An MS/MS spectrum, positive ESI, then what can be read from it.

{"SpectrumId": "F1", "PrecursorMz": 578.2493, "PrecursorCharge": "1+", "mz": [56.0500, 70.0654, 71.0687, 72.0810, 82.0652, 84.0444, 84.0808, 86.0965, 102.0550, 104.0528, 110.0713, 120.0810, 127.0868, 128.0901, 129.1024, 132.1021, 136.0760, 137.0793, 155.0815, 175.0901, 181.0610, 181.0973, 183.1495, 199.0716, 201.1238, 203.0852, 211.1443, 227.0663, 229.1546, 245.0765, 247.1290, 286.1761, 292.1291, 316.1865, 332.1267, 358.1608], "intensity": [5.3, 76.4, 3.6, 8.4, 5.1, 8.3, 7.6, 50.0, 9.1, 7.4, 7.1, 6.4, 100.0, 8.6, 8.1, 26.2, 46.4, 6.9, 18.9, 48.0, 5.6, 10.4, 20.5, 4.5, 6.1, 22.8, 8.9, 6.2, 13.8, 7.2, 4.7, 12.8, 6.3, 11.2, 5.0, 3.8], "ion": ["C3H6N+", "C4H8N+", "", "C4H10N+", "C5H8N+", "C4H6NO+", "C5H10N+", "C5H12N+", "C4H8NO2+", "C4H10NS+", "C5H8N3+", "C8H10N+", "C6H11N2O+", "", "C6H13N2O+", "C6H14NO2+", "C8H10NO+", "", "C7H11N2O2+", "C7H15N2OS+", "C8H9N2O3+", "C9H13N2O2+", "C10H19N2O+", "C8H11N2O4+", "C9H17N2O3+", "", "C11H19N2O2+", "C9H11N2O5+", "C11H21N2O3+", "C9H13N2O6+", "C10H19N2O5+", "C13H24N3O4+", "C14H18N3O4+", "C14H26N3O5+", "C13H22N3O5S+", ""]}
Result: Ion C23H40N5O10S+, likely [M+H]+ of C23H39N5O10S; structure open. Class: Carboxylic acids and derivatives. Observed at 145 s.

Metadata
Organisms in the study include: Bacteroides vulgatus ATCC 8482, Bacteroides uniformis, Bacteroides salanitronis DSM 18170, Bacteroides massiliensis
Acquired on: Q Exactive
Preparation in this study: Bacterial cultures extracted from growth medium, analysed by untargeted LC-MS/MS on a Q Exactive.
Treatment: bile acids added
Time: 0 h
Material: bacterial culture
Strain: G010509575 | Faecalibacterium Prausnitzii ATCC 27768
Dataset: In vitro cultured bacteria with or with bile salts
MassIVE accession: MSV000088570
